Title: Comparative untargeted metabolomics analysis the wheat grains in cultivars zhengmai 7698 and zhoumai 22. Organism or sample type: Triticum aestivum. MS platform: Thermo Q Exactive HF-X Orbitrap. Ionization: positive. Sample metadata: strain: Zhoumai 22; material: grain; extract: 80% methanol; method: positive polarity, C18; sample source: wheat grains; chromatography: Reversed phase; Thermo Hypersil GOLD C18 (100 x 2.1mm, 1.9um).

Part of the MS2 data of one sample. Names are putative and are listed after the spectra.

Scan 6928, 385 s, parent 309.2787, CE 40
dominant (above 50% of base peak): 291.268 [C20H35O+ (H2O lost)] / 291.195 / 95.086 [C7H11+] / 83.050 [C5H7O+] / 81.070 [C6H9+] / 69.071 [C5H9+] / 55.055 [C4H7+]
intermediate (15-50%): 93.070 [C7H9+] / 83.086 [C6H11+] / 67.055 [C5H7+]
Scan 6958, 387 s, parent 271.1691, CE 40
dominant (above 50% of base peak): 271.169 [precursor]
minor (below 15%): 215.106 [C14H15O2+ (C4H8 lost)] / 201.091 [C13H13O2+ (C5H10 lost)] / 175.075 [C11H11O2+ (C7H12 lost)] / 173.096 [C12H13O+ (C6H10O lost)] / 159.081 [C11H11O+ (C7H12O lost)] / 119.086 [C9H11+ (C9H12O2 lost)] / 109.101 [C8H13+ (C10H10O2 lost)] / 95.086 [C7H11+ (C11H12O2 lost)] / 81.070 [C6H9+ (C12H14O2 lost)]
Scan 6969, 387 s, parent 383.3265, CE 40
dominant (above 50% of base peak): 365.316 [C22H41N2O2+ (H2O lost)]
intermediate (15-50%): 383.325 [precursor] / 348.290 [C22H38NO2+ (H2O + NH3 lost)] / 72.081 [C4H10N+]
minor (below 15%): 366.322 / 95.086 [C7H11+] / 81.071 [C6H9+] / 70.066 [C4H8N+] / 67.055 [C5H7+] / 55.055 [C4H7+]
Scan 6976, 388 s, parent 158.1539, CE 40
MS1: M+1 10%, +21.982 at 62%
dominant (above 50% of base peak): 158.154 [precursor]
intermediate (15-50%): 102.092 [C5H12NO+ (C4H8 lost)]
minor (below 15%): 131.086 / 116.107 / 103.095 / 90.977 / 57.071 [C4H9+ (C5H11NO lost)]
Scan 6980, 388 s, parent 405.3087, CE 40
dominant (above 50% of base peak): 405.309 [precursor]
intermediate (15-50%): 105.070 [C8H9+]
minor (below 15%): 286.095 / 226.068 / 214.271 / 122.068 / 121.065 [C8H9O+] / 106.073 / 93.070 [C7H9+] / 69.034 [C4H5O+]

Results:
6928 (309.2787): The ion is C20H37O2+.
6958 (271.1691): The ion is C18H23O2+.
6969 (383.3265): Likely formula C22H42N2O3 ([M+H]+, ion C22H43N2O3+).
6976 (158.1539): Likely formula C9H19NO ([M+H]+, ion C9H20NO+).
6980 (405.3087): Likely formula C22H42N2O3 ([M+Na]+, ion C22H42N2NaO3+). Another ion of the same compound would help confirm this.
